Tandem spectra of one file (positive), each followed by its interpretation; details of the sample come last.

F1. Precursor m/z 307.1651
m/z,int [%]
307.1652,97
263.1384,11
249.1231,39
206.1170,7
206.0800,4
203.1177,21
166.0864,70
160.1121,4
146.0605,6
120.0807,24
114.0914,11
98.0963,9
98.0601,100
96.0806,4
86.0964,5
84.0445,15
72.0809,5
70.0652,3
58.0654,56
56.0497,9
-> Best ion formula, uncertain: C16H23N2O4+. (p = 0.81). It comes off at 588 s.
Annotated peaks: 307.1652 precursor; 263.1384 C14H19N2O3+; 249.1231 C13H17N2O3+; 206.1170 C12H16NO2+; 203.1177 C12H15N2O+; 166.0864 C9H12NO2+; 160.1121 C11H14N+; 146.0605 C9H8NO+; 120.0807 C8H10N+; 114.0914 C6H12NO+; 98.0963 C6H12N+; 98.0601 C5H8NO+; 96.0806 C6H10N+; 86.0964 C5H12N+; 84.0445 C4H6NO+; 72.0809 C4H10N+; 58.0654 C3H8N+; 56.0497 C3H6N+

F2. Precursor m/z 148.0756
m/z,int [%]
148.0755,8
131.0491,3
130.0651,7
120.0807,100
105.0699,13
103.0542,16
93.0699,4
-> The ion is C9H10NO+. (p = 1.00). It comes off at 612 s.
Annotated peaks: 148.0755 precursor; 130.0651 C9H8N+; 120.0807 C8H10N+; 105.0699 C8H9+; 103.0542 C8H7+

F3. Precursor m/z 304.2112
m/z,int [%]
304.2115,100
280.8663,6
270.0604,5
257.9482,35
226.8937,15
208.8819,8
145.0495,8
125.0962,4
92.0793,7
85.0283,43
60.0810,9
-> CAR 8:0;O, C15H29NO5, [M+H]+; acylcarnitine by its class-specific fragments. The places of the oxygens and of any double bond are not determined. It comes off at 626 s.
Annotated peaks: 304.2115 precursor; 145.0495 C6H9O4+; 125.0962 C8H13O+; 85.0283 C4H5O2+; 60.0810 C3H10N+

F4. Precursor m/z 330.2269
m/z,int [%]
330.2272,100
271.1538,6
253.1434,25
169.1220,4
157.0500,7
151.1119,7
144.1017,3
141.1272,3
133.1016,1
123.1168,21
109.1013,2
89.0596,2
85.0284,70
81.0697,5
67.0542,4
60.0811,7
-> Lipid: CAR 10:1;O (C17H31NO5, [M+H]+). It comes off at 615 s.
Annotated peaks: 330.2272 precursor; 271.1538 C14H23O5+; 253.1434 C14H21O4+; 169.1220 C10H17O2+; 157.0500 C7H9O4+; 151.1119 C10H15O+; 144.1017 C7H14NO2+; 141.1272 C9H17O+; 123.1168 C9H15+; 85.0284 C4H5O2+; 81.0697 C6H9+; 67.0542 C5H7+; 60.0811 C3H10N+

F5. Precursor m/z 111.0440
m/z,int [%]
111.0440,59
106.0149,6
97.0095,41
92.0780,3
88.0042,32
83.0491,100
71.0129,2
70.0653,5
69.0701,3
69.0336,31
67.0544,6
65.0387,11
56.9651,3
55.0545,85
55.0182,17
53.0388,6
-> The ion is C6H7O2+. May be an in-source fragment. (p = 1.00). It comes off at 604 s.
Annotated peaks: 111.0440 precursor; 83.0491 C5H7O+; 69.0336 C4H5O+; 67.0544 C5H7+; 65.0387 C5H5+; 55.0545 C4H7+; 55.0182 C3H3O+; 53.0388 C4H5+

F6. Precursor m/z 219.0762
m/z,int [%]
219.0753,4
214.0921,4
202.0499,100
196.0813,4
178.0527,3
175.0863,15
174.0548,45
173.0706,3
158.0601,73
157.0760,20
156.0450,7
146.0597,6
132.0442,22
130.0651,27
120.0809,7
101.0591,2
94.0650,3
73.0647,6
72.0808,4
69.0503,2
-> C11H11N2O3+; most likely C11H10N2O3 as [M+H]+. No structure assigned. (p = 0.91). It comes off at 596 s.
Annotated peaks: 219.0753 precursor; 202.0499 C11H8NO3+; 175.0863 C10H11N2O+; 174.0548 C10H8NO2+; 158.0601 C10H8NO+; 157.0760 C10H9N2+; 156.0450 C10H6NO+; 146.0597 C9H8NO+; 132.0442 C8H6NO+; 130.0651 C9H8N+; 120.0809 C8H10N+
Candidates for C11H10N2O3 [M+H]+, with the chance of each: 2-amino-3-(2-oxoindol-3-yl)propanoic acid, NC(CC1=c2ccccc2=NC1=O)C(=O)O, p=0.15; 2-amino-2-(4-oxo-1H-quinolin-3-yl)acetic acid, NC(C(=O)O)c1c[nH]c2ccccc2c1=O, p=0.05; 2-amino-3-(1H-indol-3-yl)-3-oxopropanoic acid, NC(C(=O)O)C(=O)c1c[nH]c2ccccc12, p=0.04; not listed, p=0.76

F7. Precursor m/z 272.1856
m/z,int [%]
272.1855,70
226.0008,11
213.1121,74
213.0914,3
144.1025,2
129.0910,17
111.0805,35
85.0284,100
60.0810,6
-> acylcarnitine; CAR 7:1; C14H25NO4; [M+H]+. Double-bond position and branching are not determined. It comes off at 633 s.
Annotated peaks: 272.1855 precursor; 213.1121 C11H17O4+; 129.0910 C7H13O2+; 111.0805 C7H11O+; 85.0284 C4H5O2+; 60.0810 C3H10N+

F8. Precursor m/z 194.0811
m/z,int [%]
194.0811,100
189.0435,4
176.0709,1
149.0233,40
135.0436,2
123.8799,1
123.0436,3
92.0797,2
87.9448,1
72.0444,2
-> The ion is C10H12NO3+. (p = 1.00). It comes off at 597 s.
Annotated peaks: 194.0811 precursor; 149.0233 C8H5O3+; 135.0436 C8H7O2+; 123.0436 C7H7O2+; 72.0444 C3H6NO+

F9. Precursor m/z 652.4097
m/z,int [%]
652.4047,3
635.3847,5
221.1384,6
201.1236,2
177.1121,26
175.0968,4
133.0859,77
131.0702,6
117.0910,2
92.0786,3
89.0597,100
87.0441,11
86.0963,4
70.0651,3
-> [M+NH4]+ of C28H58O15. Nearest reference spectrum HO-PEG14-OH, OCCOCCOCCOCCOCCOCCOCCOCCOCCOCCOCCOCCOCCOCCO; the fit is partial, so an isomer is as likely. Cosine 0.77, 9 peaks. It comes off at 613 s.
Annotated peaks: 652.4047 precursor; 221.1384 C10H21O5+; 177.1121 C8H17O4+; 175.0968 C8H15O4+; 133.0859 C6H13O3+; 131.0702 C6H11O3+; 117.0910 C6H13O2+; 89.0597 C4H9O2+; 87.0441 C4H7O2+

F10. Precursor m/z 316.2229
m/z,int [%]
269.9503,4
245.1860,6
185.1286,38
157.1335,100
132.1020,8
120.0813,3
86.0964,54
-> C15H30N3O4+; most likely C15H29N3O4 as [M+H]+. No structure assigned. (p = 0.98). It comes off at 589 s.
Annotated peaks: 245.1860 C12H25N2O3+; 185.1286 C9H17N2O2+; 157.1335 C8H17N2O+; 132.1020 C6H14NO2+; 86.0964 C5H12N+
Candidates for C15H29N3O4 [M+H]+, with the chance of each: Ala-Ile-Ile, CCC(C)C(NC(=O)C(NC(=O)C(C)N)C(C)CC)C(=O)O, p=0.08; Ala-Ile-Leu, CCC(C)C(NC(=O)C(C)N)C(=O)NC(CC(C)C)C(=O)O, p=0.06; Ala-Leu-Ile, CCC(C)C(NC(=O)C(CC(C)C)NC(=O)C(C)N)C(=O)O, p=0.05; Ala-Leu-Leu, CC(C)CC(NC(=O)C(CC(C)C)NC(=O)C(C)N)C(=O)O, p=0.03; not listed, p=0.78

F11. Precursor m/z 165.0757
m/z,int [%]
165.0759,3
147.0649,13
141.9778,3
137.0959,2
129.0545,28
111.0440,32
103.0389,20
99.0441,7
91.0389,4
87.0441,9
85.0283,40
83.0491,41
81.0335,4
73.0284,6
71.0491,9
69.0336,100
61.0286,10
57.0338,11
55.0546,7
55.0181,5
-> The ion is C6H13O5+. Class: Organooxygen compounds. (p = 1.00). It comes off at 606 s.
Annotated peaks: 165.0759 precursor; 147.0649 C6H11O4+; 129.0545 C6H9O3+; 111.0440 C6H7O2+; 103.0389 C4H7O3+; 99.0441 C5H7O2+; 87.0441 C4H7O2+; 85.0283 C4H5O2+; 83.0491 C5H7O+; 73.0284 C3H5O2+; 71.0491 C4H7O+; 69.0336 C4H5O+; 61.0286 C2H5O2+; 57.0338 C3H5O+; 55.0546 C4H7+; 55.0181 C3H3O+

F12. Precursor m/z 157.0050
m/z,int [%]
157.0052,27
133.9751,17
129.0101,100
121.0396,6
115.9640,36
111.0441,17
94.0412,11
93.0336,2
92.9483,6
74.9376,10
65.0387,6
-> C7H6ClO2+; most likely C7H5ClO2 as [M+H]+. No structure assigned. (p = 0.97). It comes off at 623 s.
Annotated peaks: 157.0052 precursor; 129.0101 C6H6ClO+; 94.0412 C6H6O+•; 65.0387 C5H5+

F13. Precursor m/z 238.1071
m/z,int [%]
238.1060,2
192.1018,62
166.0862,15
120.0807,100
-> C12H16NO4+; most likely C12H15NO4 as [M+H]+. No structure assigned. Class: Carboxylic acids and derivatives. (p = 1.00). It comes off at 634 s.
Annotated peaks: 238.1060 precursor; 192.1018 C11H14NO2+; 166.0862 C9H12NO2+; 120.0807 C8H10N+
Candidates for C12H15NO4 [M+H]+, with the chance of each: N-lactoyl-phenylalanine, CC(O)C(=O)NC(Cc1ccccc1)C(=O)O, p=0.27; not listed, p=0.73

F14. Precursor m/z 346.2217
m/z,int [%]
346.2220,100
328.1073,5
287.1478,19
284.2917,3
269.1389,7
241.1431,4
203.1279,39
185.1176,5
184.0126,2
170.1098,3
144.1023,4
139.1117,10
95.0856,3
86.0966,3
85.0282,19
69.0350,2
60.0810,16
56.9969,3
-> [M+H]+ of CAR 10:1;O2, C17H31NO6 (rule-based lipid annotation). It comes off at 620 s.
Annotated peaks: 346.2220 precursor; 287.1478 C14H23O6+; 269.1389 C14H21O5+; 241.1431 C13H21O4+; 203.1279 C10H19O4+; 185.1176 C10H17O3+; 144.1023 C7H14NO2+; 139.1117 C9H15O+; 95.0856 C7H11+; 86.0966 C5H12N+; 85.0282 C4H5O2+; 60.0810 C3H10N+; 56.9969 C2HO2+

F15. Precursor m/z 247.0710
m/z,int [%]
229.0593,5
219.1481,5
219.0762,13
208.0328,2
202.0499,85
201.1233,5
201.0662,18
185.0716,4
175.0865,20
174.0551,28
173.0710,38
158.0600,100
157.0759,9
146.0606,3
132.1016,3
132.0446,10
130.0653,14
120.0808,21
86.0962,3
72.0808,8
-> C12H11N2O4+; most likely C12H10N2O4 as [M+H]+. No structure assigned. (p = 0.85). It comes off at 594 s.
Annotated peaks: 219.0762 C11H11N2O3+; 202.0499 C11H8NO3+; 201.0662 C11H9N2O2+; 175.0865 C10H11N2O+; 174.0551 C10H8NO2+; 173.0710 C10H9N2O+; 158.0600 C10H8NO+; 157.0759 C10H9N2+; 132.0446 C8H6NO+; 130.0653 C9H8N+
Candidates for C12H10N2O4 [M+H]+, with the chance of each: O=C1NC2(C(=O)O)CCC(=O)N2c2ccccc21, p=0.15; not listed, p=0.85

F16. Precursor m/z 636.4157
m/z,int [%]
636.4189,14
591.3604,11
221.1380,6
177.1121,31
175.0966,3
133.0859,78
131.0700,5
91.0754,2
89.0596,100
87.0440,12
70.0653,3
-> C28H62NO14+; most likely C28H58O14 as [M+NH4]+. No structure assigned. Class: Organooxygen compounds. (p = 0.93). It comes off at 604 s.
Annotated peaks: 636.4189 precursor; 591.3604 C26H55O14+; 221.1380 C10H21O5+; 177.1121 C8H17O4+; 133.0859 C6H13O3+; 131.0700 C6H11O3+; 89.0596 C4H9O2+; 87.0440 C4H7O2+
Candidates for C28H58O14 [M+NH4]+, with the chance of each: CCOCCOCCOCCOCCOCCOCCOCCOCCOCCOCCOCCOCCOCCO, p=0.19; OCCOCCOCCOCCOCCOCCOCCCCOCCOCCOCCOCCOCCOCCO (in silico), p=0.13; not listed, p=0.68

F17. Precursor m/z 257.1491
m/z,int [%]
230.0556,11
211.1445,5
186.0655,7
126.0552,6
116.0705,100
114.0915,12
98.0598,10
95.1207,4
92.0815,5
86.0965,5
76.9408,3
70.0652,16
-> C12H21N2O4+; most likely C12H20N2O4 as [M+H]+. No structure assigned. Class: Carboxylic acids and derivatives. (p = 0.94). It comes off at 603 s.
Annotated peaks: 211.1445 C11H19N2O2+; 126.0552 C6H8NO2+; 116.0705 C5H10NO2+; 114.0915 C6H12NO+; 98.0598 C5H8NO+; 86.0965 C5H12N+; 70.0652 C4H8N+

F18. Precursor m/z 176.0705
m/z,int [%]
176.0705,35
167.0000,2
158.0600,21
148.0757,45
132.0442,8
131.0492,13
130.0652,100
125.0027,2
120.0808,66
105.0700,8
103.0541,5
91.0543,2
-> C10H10NO2+; most likely C10H9NO2 as [M+H]+. No structure assigned. (p = 0.90). It comes off at 612 s.
Annotated peaks: 176.0705 precursor; 158.0600 C10H8NO+; 148.0757 C9H10NO+; 132.0442 C8H6NO+; 131.0492 C9H7O+; 130.0652 C9H8N+; 120.0808 C8H10N+; 105.0700 C8H9+; 103.0541 C8H7+

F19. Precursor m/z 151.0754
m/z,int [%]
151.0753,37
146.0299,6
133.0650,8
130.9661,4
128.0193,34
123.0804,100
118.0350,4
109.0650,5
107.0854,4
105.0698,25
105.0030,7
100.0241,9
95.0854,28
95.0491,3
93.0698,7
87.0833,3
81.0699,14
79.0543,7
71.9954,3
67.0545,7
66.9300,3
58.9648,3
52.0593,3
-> The ion is C9H11O2+. (p = 1.00). It comes off at 625 s.
Annotated peaks: 151.0753 precursor; 133.0650 C9H9O+; 123.0804 C8H11O+; 109.0650 C7H9O+; 107.0854 C8H11+; 105.0698 C8H9+; 95.0854 C7H11+; 93.0698 C7H9+; 81.0699 C6H9+; 79.0543 C6H7+; 67.0545 C5H7+
Candidates for C9H12O3 [M+H-H2O]+, with the chance of each: 4-(cyclopenten-1-yl)-4-oxobutanoic acid, O=C(O)CCC(=O)C1=CCCC1, p=0.12; 3-(4-oxocyclohex-2-en-1-yl)propanoic acid, O=C(O)CCC1C=CC(=O)CC1, p=0.08; not listed, p=0.80

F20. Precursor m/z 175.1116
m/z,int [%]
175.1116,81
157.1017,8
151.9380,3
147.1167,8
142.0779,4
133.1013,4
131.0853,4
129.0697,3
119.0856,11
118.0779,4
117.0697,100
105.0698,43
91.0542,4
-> The ion is C12H15O+. (p = 1.00). It comes off at 625 s.
Annotated peaks: 175.1116 precursor; 157.1017 C12H13+; 147.1167 C11H15+; 131.0853 C10H11+; 119.0856 C9H11+; 117.0697 C9H9+; 105.0698 C8H9+; 91.0542 C7H7+

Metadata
Sample origin: Homo sapiens
Material: vaginal fluid
Method: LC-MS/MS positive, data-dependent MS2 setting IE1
Dataset: Metabolomic Profiling of Biological Reference Materials using a Multi-Platform High Resolution Mass Spectrometric Approach
Keywords: Metabolomics, Biofluid
Repository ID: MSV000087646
